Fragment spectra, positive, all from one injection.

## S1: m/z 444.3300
[60.0813 16.0] (C3H10N+),[81.0701 25.0] (C6H9+),[85.0285 100.0] (C4H5O2+),[93.0699 12.5] (C7H9+),[95.0855 18.6] (C7H11+),[99.0441 10.4] (C5H7O2+),[99.0805 12.0] (C6H11O+),[105.0702 9.7] (C8H9+),[107.0854 11.4] (C8H11+),[109.1011 18.3] (C8H13+),[119.0856 10.8] (C9H11+),[121.1012 14.1] (C9H13+),[131.0858 10.2] (C10H11+),[133.1008 11.2] (C10H13+),[135.1168 10.5] (C10H15+),[144.1023 10.2] (C7H14NO2+),[145.1012 12.4] (C11H13+),[147.1168 16.9] (C11H15+),[159.1169 12.4] (C12H15+),[161.1328 10.6] (C12H17+),[171.1166 6.1] (C13H15+),[173.1326 10.2] (C13H17+),[253.1949 35.5],[269.1898 24.0],[271.2051 30.0],[301.2372 20.2] (C17H33O4+),[427.2832 11.4],[444.3326 78.2] (precursor)
Assignment: Level 3: CAR 17:1;O2 | C24H45NO6 | [M+H]+. Retention time: 4.5 min.

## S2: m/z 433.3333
[59.0609 18.0],[69.0702 10.8] (C5H9+),[81.0701 14.5] (C6H9+),[85.0650 8.9] (C5H9O+),[95.0854 11.5] (C7H11+),[105.0702 8.1] (C8H9+),[107.0858 8.8] (C8H11+),[113.0598 7.4] (C6H9O2+),[119.0859 10.1] (C9H11+),[121.1014 8.9] (C9H13+),[133.1016 10.1] (C10H13+),[135.1168 9.2] (C10H15+),[147.1168 14.4] (C11H15+),[159.1169 11.1] (C12H15+),[161.1328 15.9] (C12H17+),[165.0915 7.5] (C10H13O2+),[198.1126 12.5],[255.2106 81.0] (C19H27+),[256.2143 16.5],[271.0595 9.3],[273.2210 100.0] (C19H29O+),[274.2249 21.9],[357.2780 7.6] (C24H37O2+ (C3H8O2 lost)),[399.3253 11.7],[415.3205 32.3] (C27H43O3+ (H2O lost)),[416.2418 10.4],[416.3246 7.6],[433.3387 22.4]
Assignment: Ion C27H45O4+, likely [M+H]+ of C27H44O4; structure open. Retention time: 4.9 min.

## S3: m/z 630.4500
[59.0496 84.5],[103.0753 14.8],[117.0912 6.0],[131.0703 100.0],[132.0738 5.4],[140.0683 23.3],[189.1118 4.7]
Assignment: Unknown. Retention time: 4.6 min.

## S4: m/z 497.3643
[55.0548 12.9] (C4H7+),[67.0546 14.2] (C5H7+),[69.0703 15.5] (C5H9+),[81.0702 76.9] (C6H9+),[87.0442 46.5] (C4H7O2+),[93.0700 14.1] (C7H9+),[95.0855 100.0] (C7H11+),[105.0700 14.5] (C8H9+),[107.0858 45.3] (C8H11+),[109.1015 63.5] (C8H13+),[119.0857 15.1] (C9H11+),[121.1012 39.5] (C9H13+),[123.1170 38.2] (C9H15+),[126.0219 52.4],[133.1016 41.0] (C10H13+),[135.1167 36.5] (C10H15+),[145.1013 29.3] (C11H13+),[147.1173 38.8] (C11H15+),[149.1325 38.5] (C11H17+),[159.1172 37.1] (C12H15+),[161.1332 29.6] (C12H17+),[165.0915 37.6] (C10H13O2+),[175.1482 14.0] (C13H19+),[184.0737 45.1] (C9H12O4+•),[187.1487 14.1] (C14H19+),[199.1490 25.0] (C15H19+),[201.1638 16.6] (C15H21+),[462.2710 16.7]
Assignment: Level 4: C32H49O4+. Retention time: 4.9 min.

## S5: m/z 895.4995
[69.0340 18.4] (C4H5O+),[81.0337 20.7] (C5H5O+),[95.0856 7.3] (C7H11+),[97.0286 8.7] (C5H5O2+),[103.0393 21.6] (C4H7O3+),[109.0285 100.0] (C6H5O2+),[109.1015 6.5] (C8H13+),[127.0390 89.3] (C6H7O3+),[159.1168 4.0] (C12H15+),[169.0495 58.9] (C8H9O4+),[187.0602 21.0] (C8H11O5+),[211.0592 5.1] (C10H11O5+),[229.0704 36.5] (C10H13O6+),[289.0910 19.1] (C12H17O8+),[462.1570 4.7]
Assignment: Ion formula C47H75O16+; adduct and structure open. Retention time: 5.0 min.

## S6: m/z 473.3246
[81.0701 45.0] (C6H9+),[93.0697 38.7] (C7H9+),[95.0857 100.0] (C7H11+),[107.0854 62.8] (C8H11+),[109.1011 64.1] (C8H13+),[119.0857 65.7] (C9H11+),[121.1012 70.7] (C9H13+),[133.1012 67.8] (C10H13+),[135.1169 47.8] (C10H15+),[145.1013 61.4] (C11H13+),[147.1170 58.4] (C11H15+),[149.0963 55.7] (C10H13O+),[149.1325 74.6] (C11H17+),[157.1015 35.5],[159.1167 53.6] (C12H15+),[161.1324 49.1] (C12H17+),[163.1480 46.8] (C12H19+),[165.0909 40.2],[173.1324 75.0] (C13H17+),[175.1485 59.1] (C13H19+),[177.1638 90.2] (C13H21+),[185.1327 52.7] (C14H17+),[187.1480 89.1] (C14H19+),[199.1485 36.9],[201.1637 67.9] (C15H21+),[409.3091 67.2] (C28H41O2+ (CH2O2 + H2O lost)),[427.3190 36.6] (C28H43O3+ (CH2O2 lost)),[455.3152 90.0] (C29H43O4+ (H2O lost))
Assignment: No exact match. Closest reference: Platanic acid, CC(=O)C1CCC2(C(=O)O)CCC3(C)C(CCC4C5(C)CCC(O)C(C)(C)C5CCC43C)C12 ([M+H]+ 459.3469), shifted by +13.9793 (+O -H2). 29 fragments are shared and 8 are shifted. Formula C29H44O5, [M+H]+. Suggests CH2 oxidized to a carbonyl. The link is tentative. Retention time: 4.5 min.

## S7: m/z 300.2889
[55.0548 7.1] (C4H7+),[56.0501 8.7] (C3H6N+),[57.0704 13.2] (C4H9+),[67.0546 9.3] (C5H7+),[69.0703 14.8] (C5H9+),[71.0860 9.1] (C5H11+),[81.0701 17.2] (C6H9+),[83.0858 12.2] (C6H11+),[89.0599 5.1],[93.0701 9.6] (C7H9+),[95.0857 17.2] (C7H11+),[97.1014 9.6] (C7H13+),[107.0858 9.8] (C8H11+),[109.1013 11.4] (C8H13+),[111.1170 6.1] (C8H15+),[119.0859 6.3] (C9H11+),[121.1016 9.3] (C9H13+),[135.1167 6.1] (C10H15+),[149.1327 5.2] (C11H17+),[252.2690 13.6] (C17H34N+ (CH4O2 lost)),[264.2681 10.4] (C18H34N+ (2 H2O lost)),[282.2788 100.0] (C18H36NO+ (H2O lost)),[283.2825 20.8]
Assignment: Ion C18H38NO2+, likely [M+H]+ of C18H37NO2; structure open. Retention time: 5.0 min.

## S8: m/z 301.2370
[55.0548 7.2] (C4H7+),[67.0546 27.4] (C5H7+),[69.0703 13.6] (C5H9+),[81.0701 51.0] (C6H9+),[83.0857 13.8] (C6H11+),[89.0600 8.3],[91.0544 5.6] (C7H7+),[93.0700 14.3] (C7H9+),[95.0856 49.2] (C7H11+),[97.0650 5.7] (C6H9O+),[97.1012 6.5] (C7H13+),[105.0698 5.1] (C8H9+),[107.0856 22.9] (C8H11+),[109.1013 43.0] (C8H13+),[111.0812 5.5] (C7H11O+),[119.0858 5.7] (C9H11+),[121.1012 25.7] (C9H13+),[123.1168 17.9] (C9H15+),[133.1011 19.5] (C10H13+),[135.1172 8.2] (C10H15+),[145.1016 7.0] (C11H13+),[159.1171 8.6] (C12H15+),[215.1798 6.8] (C16H23+ (CH10O4 lost)),[233.1901 30.6] (C16H25O+ (CH8O3 lost)),[251.2004 100.0] (C16H27O2+ (CH6O2 lost)),[252.2039 19.0],[255.2093 5.5],[269.2114 22.1] (C16H29O3+ (CH4O lost))
Assignment: Ion C17H33O4+, likely [M+H]+ of C17H32O4; structure open. Class: Fatty Acyls. Retention time: 4.8 min.
Chance of each structure for C17H32O4 [M+H]+: methyl 16-hydroxy-9-oxohexadecanoate, COC(=O)CCCCCCCC(=O)CCCCCCCO 0.49; methyl 16-hydroxy-8-oxohexadecanoate, COC(=O)CCCCCCC(=O)CCCCCCCCO 0.05; something else 0.46

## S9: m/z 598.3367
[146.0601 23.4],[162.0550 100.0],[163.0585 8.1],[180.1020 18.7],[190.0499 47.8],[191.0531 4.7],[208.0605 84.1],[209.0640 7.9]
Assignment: Not annotated. Retention time: 4.5 min.

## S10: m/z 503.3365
[81.0700 46.3] (C6H9+),[95.0857 100.0] (C7H11+),[107.0855 64.5] (C8H11+),[109.1011 71.6] (C8H13+),[119.0854 54.1] (C9H11+),[121.1011 71.8] (C9H13+),[133.1009 42.9] (C10H13+),[135.1169 42.8] (C10H15+),[145.1012 62.6] (C11H13+),[147.1169 76.2] (C11H15+),[159.1168 63.2] (C12H15+),[161.1327 71.1] (C12H17+),[171.1166 37.1] (C13H15+),[173.1325 68.3] (C13H17+),[175.1483 75.6] (C13H19+),[185.1324 42.7] (C14H17+),[187.1479 62.8] (C14H19+),[189.1643 38.9] (C14H21+),[201.1632 43.4] (C15H21+),[203.1796 58.3] (C15H23+),[221.1545 54.3] (C14H21O2+),[233.1536 60.5] (C15H21O2+),[421.3097 46.4] (C29H41O2+ (CH6O4 lost)),[439.3218 36.4] (C29H43O3+ (CH2O2 + H2O lost)),[449.3052 88.2] (C30H41O3+ (3 H2O lost)),[450.3069 33.8],[467.3156 97.6] (C30H43O4+ (2 H2O lost)),[468.3177 37.1]
Assignment: Ion C30H47O6+, likely [M+H]+ of C30H46O6; structure open. Retention time: 4.4 min.

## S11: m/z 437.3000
[81.0700 52.7] (C6H9+),[93.0700 25.6] (C7H9+),[95.0856 100.0] (C7H11+),[105.0701 27.2] (C8H9+),[107.0856 70.1] (C8H11+),[109.1011 66.2] (C8H13+),[119.0855 80.2] (C9H11+),[121.1014 46.8] (C9H13+),[131.0857 30.1] (C10H11+),[133.1015 51.5] (C10H13+),[135.1168 29.9] (C10H15+),[145.1011 66.7] (C11H13+),[147.1166 45.8] (C11H15+),[149.1326 32.6] (C11H17+),[159.1170 73.4] (C12H15+),[161.1323 49.1] (C12H17+),[163.1483 29.9] (C12H19+),[171.1166 41.8] (C13H15+),[173.1325 61.5] (C13H17+),[175.1485 40.1] (C13H19+),[185.1324 33.8] (C14H17+),[187.1483 64.4] (C14H19+),[189.1638 26.5] (C14H21+),[199.1479 25.3] (C15H19+),[201.1637 59.3] (C15H21+),[203.1437 28.1] (C14H19O+),[419.2948 35.9] (C27H40NaO2+ (H2O lost)),[437.3051 45.5] (precursor)
Assignment: Precursor ion composition C27H42NaO3+; no structure assigned. Retention time: 4.7 min.

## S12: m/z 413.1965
[60.0813 4.9],[67.0546 7.0] (C5H7+),[70.0655 5.9],[81.0701 10.3] (C6H9+),[85.0285 14.8] (C4H5O2+),[93.0699 5.9] (C7H9+),[95.0855 8.3] (C7H11+),[107.0856 5.0] (C8H11+),[109.1010 7.0] (C8H13+),[121.1012 5.0] (C9H13+),[133.1012 4.3] (C10H13+),[147.1166 4.7] (C11H15+),[209.1148 100.0] (C10H18NaO3+),[210.1183 9.9],[249.1459 20.9] (C13H22NaO3+),[313.1076 7.9] (C13H22NaO5S+),[315.2294 59.8] (C19H32NaO2+ (H2O4S lost)),[316.2330 14.9],[331.2235 23.2] (C19H32NaO3+ (H2O3S lost)),[332.2274 5.6],[333.2397 97.6] (C19H34NaO3+ (SO3 lost)),[334.2432 28.1],[349.2349 24.3] (C19H34NaO4+ (O2S lost)),[350.2380 5.7],[413.1984 23.1] (precursor)
Assignment: Ion C19H34NaO6S+, likely [M+Na]+ of C19H34O6S; structure open. Retention time: 4.5 min.

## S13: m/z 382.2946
[55.0547 5.8] (C4H7+),[60.0813 28.2] (C3H10N+),[69.0703 70.9] (C5H9+),[70.0735 4.2],[81.0700 8.9] (C6H9+),[83.0855 9.4] (C6H11+),[85.0285 100.0] (C4H5O2+),[95.0856 8.8] (C7H11+),[97.1010 8.3] (C7H13+),[102.0913 17.2],[104.1069 4.5],[107.0853 5.1],[109.1012 26.0] (C8H13+),[121.1012 5.0] (C9H13+),[123.1169 22.4] (C9H15+),[139.1113 4.9],[144.1022 7.5] (C7H14NO2+),[147.1169 5.2] (C11H15+),[153.1275 5.9],[203.1793 4.4] (C15H23+),[241.1433 4.6],[255.1578 4.9],[382.2936 97.6] (precursor)
Assignment: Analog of CAR 18:2; mass difference -42.0470, -C3H6. 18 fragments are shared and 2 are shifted. Ion C22H40NO4+, neutral C22H39NO4. Reads as C3H6 fewer (shorter chain). The link is tentative. Retention time: 4.7 min.

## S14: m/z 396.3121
[60.0813 14.3] (C3H10N+),[69.0702 7.9] (C5H9+),[81.0700 6.2] (C6H9+),[83.0855 5.2] (C6H11+),[85.0286 100.0] (C4H5O2+),[86.0321 4.0],[95.0857 7.5] (C7H11+),[109.1011 4.4] (C8H13+),[147.1169 4.4] (C11H15+),[379.3143 42.4],[396.3109 58.6] (precursor)
Assignment: Ion formula C23H42NO4+; adduct and structure open. Class: Fatty Acyls. Retention time: 5.0 min.

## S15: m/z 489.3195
[81.0700 33.8],[93.0701 32.2] (C7H9+),[95.0855 65.0] (C7H11+),[107.0856 64.9] (C8H11+),[109.1011 54.6],[119.0856 52.7] (C9H11+),[121.1011 70.5] (C9H13+),[133.1012 47.8] (C10H13+),[145.1013 40.4] (C11H13+),[147.1171 67.1] (C11H15+),[149.1326 27.1] (C11H17+),[159.1170 71.0] (C12H15+),[161.1325 61.0] (C12H17+),[163.1483 59.4] (C12H19+),[171.1168 30.4] (C13H15+),[173.1326 100.0] (C13H17+),[175.1482 86.6] (C13H19+),[185.1328 36.0] (C14H17+),[187.1481 88.2] (C14H19+),[189.1638 60.9] (C14H21+),[199.1480 35.4] (C15H19+),[201.1636 38.2] (C15H21+),[221.1536 40.1],[233.1534 73.4],[407.2939 56.0] (C28H39O2+ (CH6O4 lost)),[425.3043 65.0] (C28H41O3+ (CH2O2 + H2O lost)),[435.2867 38.5] (C29H39O3+ (3 H2O lost)),[453.2992 42.5] (C29H41O4+ (2 H2O lost))
Assignment: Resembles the [M+H]+ spectrum of a known compound (CC1CCC2(C(=O)O)CCC3(C)C(=CCC4C5(C)C(O)C(O)C(O)C(C)(C)C5CCC43C)C2C1(C)O, m/z 505.3524); the precursor differs by -CH4. 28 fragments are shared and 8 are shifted. That gives C29H44O6 ([M+H]+). The scaffold is a hypothesis. Retention time: 4.4 min.

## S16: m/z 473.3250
[80.9481 32.1],[81.0701 18.2] (C6H9+),[85.0285 11.2] (C4H5O2+),[93.0702 11.1] (C7H9+),[95.0856 30.9] (C7H11+),[105.0700 10.7] (C8H9+),[107.0857 14.7] (C8H11+),[109.1012 22.1] (C8H13+),[119.0856 14.9] (C9H11+),[121.1012 28.6] (C9H13+),[123.1168 10.9] (C9H15+),[133.1013 15.0] (C10H13+),[135.1167 15.5] (C10H15+),[145.1014 11.1] (C11H13+),[147.1169 13.6] (C11H15+),[149.1325 25.4] (C11H17+),[157.1017 9.3] (C12H13+),[159.1170 14.3] (C12H15+),[161.1325 9.8] (C12H17+),[173.1327 16.2] (C13H17+),[175.1488 9.8] (C13H19+),[177.1639 100.0] (C13H21+),[178.1674 12.6],[187.1478 12.3] (C14H19+),[189.1640 16.4] (C14H21+),[219.1384 11.7] (C14H19O2+),[409.3099 9.0] (C28H41O2+ (CH2O2 + H2O lost)),[455.3158 13.3] (C29H43O4+ (H2O lost))
Assignment: Ion C29H45O5+, likely [M+H]+ of C29H44O5; structure open. Class: Prenol lipids. Retention time: 4.9 min.

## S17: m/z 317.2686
[55.0548 29.6],[57.0704 27.8],[67.0546 24.7],[69.0702 77.0],[71.0858 15.6],[81.0701 52.9] (C6H9+),[83.0857 93.5] (C6H11+),[93.0701 17.3] (C7H9+),[95.0856 55.7] (C7H11+),[97.1012 100.0] (C7H13+),[107.0856 20.6] (C8H11+),[109.1012 38.9] (C8H13+),[111.1168 44.2] (C8H15+),[119.0858 17.2] (C9H11+),[121.1013 30.8] (C9H13+),[123.1167 19.4] (C9H15+),[133.1012 24.2] (C10H13+),[135.1167 28.2] (C10H15+),[147.1168 24.0] (C11H15+),[149.1325 28.6] (C11H17+),[151.1117 14.3] (C10H15O+),[161.1325 17.3] (C12H17+),[163.1484 19.3] (C12H19+),[165.1281 13.9] (C11H17O+),[175.1483 22.1],[245.2262 41.5] (C18H29+ (H8O4 lost)),[263.2365 46.0] (C18H31O+ (3 H2O lost)),[281.2469 29.9] (C18H33O2+ (2 H2O lost))
Assignment: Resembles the [M+H]+ spectrum of 8-hydroxy-8-(3-octyloxiran-2-yl)octanoic acid (CCCCCCCCC1OC1C(O)CCCCCCC(=O)O, m/z 315.2530); the precursor differs by +H2. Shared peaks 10, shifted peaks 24. That gives C18H36O4 ([M+H]+). The scaffold is a hypothesis. Retention time: 4.5 min.

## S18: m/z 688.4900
[59.0497 91.9] (C3H7O+),[81.0701 4.5] (C6H9+),[103.0757 15.7] (C5H11O2+),[117.0910 8.4] (C6H13O2+),[131.0704 100.0] (C6H11O3+),[132.0738 4.4],[189.1122 4.1] (C9H17O4+)
Assignment: Ion C33H70NO13+, likely [M+NH4]+ of C33H66O13; structure open. Class: Organooxygen compounds. Retention time: 4.9 min.
Chance of each structure for C33H66O13 [M+NH4]+: CC(O)COC(C)COC(C)COC(C)COC(C)COC(C)COC(C)COC(C)COC(C)COC(C)COC(C)C(=O)O (in silico) 0.10; CC(O)COC(C)COC(C)COC(C)COC(C)COC(C)COC(C)COC(C)COC(C)COC(C)COCCC(=O)O 0.08; something else 0.82

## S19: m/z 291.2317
[55.0548 12.0] (C4H7+),[57.0704 9.1] (C4H9+),[67.0546 38.3] (C5H7+),[69.0701 12.9] (C5H9+),[79.0546 55.0] (C6H7+),[81.0700 47.9] (C6H9+),[83.0858 10.3] (C6H11+),[91.0543 13.3] (C7H7+),[93.0700 100.0] (C7H9+),[95.0855 53.6] (C7H11+),[97.1010 9.3] (C7H13+),[105.0700 9.9] (C8H9+),[107.0856 63.4] (C8H11+),[109.1011 31.4] (C8H13+),[119.0856 15.8] (C9H11+),[121.1010 86.3] (C9H13+),[131.0857 11.6] (C10H11+),[133.1012 35.2] (C10H13+),[135.1168 95.9] (C10H15+),[147.1175 14.0] (C11H15+),[149.1325 43.4] (C11H17+),[159.1168 12.7] (C12H15+),[161.1326 15.3] (C12H17+),[171.1175 10.0],[215.1183 9.5],[259.2053 9.4] (C18H27O+ (CH4O lost)),[273.1846 10.6],[291.2292 42.8] (precursor)
Assignment: Ion formula C19H31O2+; adduct and structure open. Class: Fatty Acyls. Retention time: 4.6 min.

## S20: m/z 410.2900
[60.0813 16.6] (C3H10N+),[67.0546 27.1] (C5H7+),[69.0702 5.7] (C5H9+),[71.0859 7.9] (C5H11+),[79.0545 6.8] (C6H7+),[81.0701 17.9] (C6H9+),[85.0285 18.7] (C4H5O2+),[85.0649 4.7] (C5H9O+),[91.0543 10.3] (C7H7+),[93.0700 12.3] (C7H9+),[95.0856 15.9] (C7H11+),[99.0805 9.7] (C6H11O+),[105.0699 5.5] (C8H9+),[107.0856 10.7] (C8H11+),[109.1012 29.9] (C8H13+),[110.1046 4.9],[119.0856 19.3] (C9H11+),[121.1012 8.2] (C9H13+),[123.1168 5.7] (C9H15+),[133.1012 17.4] (C10H13+),[135.1170 4.9] (C10H15+),[144.1019 7.9] (C7H14NO2+),[147.1169 7.4] (C11H15+),[163.1485 4.5] (C12H19+),[189.1638 24.5] (C14H21+),[278.2196 5.7],[360.1922 7.0],[410.2903 100.0] (precursor)
Assignment: Fragments are those of a acylcarnitine. Mass fits CAR 16:3;O, C23H39NO5, as [M+H]+. The places of the oxygens and of any double bond are not determined. Retention time: 4.5 min.

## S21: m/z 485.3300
[55.0548 27.4] (C4H7+),[81.0701 32.7] (C6H9+),[85.0285 54.7] (C4H5O2+),[93.0700 22.3] (C7H9+),[95.0857 42.0] (C7H11+),[107.0857 23.7] (C8H11+),[109.1013 43.5] (C8H13+),[119.0854 38.0] (C9H11+),[121.1011 31.8] (C9H13+),[133.1013 27.2] (C10H13+),[135.1170 46.5] (C10H15+),[140.0682 18.7],[145.1016 29.7] (C11H13+),[147.1170 32.4] (C11H15+),[149.0962 100.0] (C10H13O+),[159.1167 28.1] (C12H15+),[161.1332 26.1] (C12H17+),[173.1324 28.4] (C13H17+),[175.1484 66.2] (C13H19+),[185.1326 40.2] (C14H17+),[187.1487 34.3] (C14H19+),[199.1479 33.3] (C15H19+),[205.1588 19.1] (C14H21O+),[233.1532 19.5] (C15H21O2+),[299.2581 32.7] (C18H35O3+),[421.3112 24.3] (C29H41O2+ (CH2O2 + H2O lost)),[439.3200 57.8] (C29H43O3+ (CH2O2 lost)),[467.3175 25.1] (C30H43O4+ (H2O lost))
Assignment: Ion C30H45O5+, likely [M+H]+ of C30H44O5; structure open. Class: Prenol lipids. Retention time: 4.9 min.

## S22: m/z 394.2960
[60.0813 20.5] (C3H10N+),[67.0546 11.5] (C5H7+),[69.0703 8.6] (C5H9+),[79.0546 6.4] (C6H7+),[81.0702 16.2] (C6H9+),[83.0858 4.5] (C6H11+),[85.0286 100.0] (C4H5O2+),[86.0320 4.0],[93.0700 12.6] (C7H9+),[95.0856 17.4] (C7H11+),[96.0444 32.8] (C5H6NO+),[107.0855 9.8] (C8H11+),[109.1012 7.1] (C8H13+),[121.1014 9.5] (C9H13+),[131.0857 5.1] (C10H11+),[135.1170 5.5] (C10H15+),[149.1328 4.3] (C11H17+),[157.0504 6.0] (C7H9O4+),[191.1796 8.3] (C14H23+),[394.2961 91.1] (precursor)
Assignment: Ion formula C23H40NO4+; adduct and structure open. Class: Fatty Acyls. Retention time: 4.9 min.

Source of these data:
Organism or sample type: Mus musculus
Mass spectrometer: Q Exactive
Preparation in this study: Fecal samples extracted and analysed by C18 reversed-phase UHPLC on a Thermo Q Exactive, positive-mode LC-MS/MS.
Strain: C57BL/6N
Medium: regular chow diet
Latitude and longitude as deposited: 42.06 N, 87.67 W
Time: day 2 of sleep disruption
Material: feces
Method: C18 RP UHPLC, Q Exactive, positive mode
Treatment: sleep disruption
Project: ONR MouseStudy
Tags: Sleep Disruption
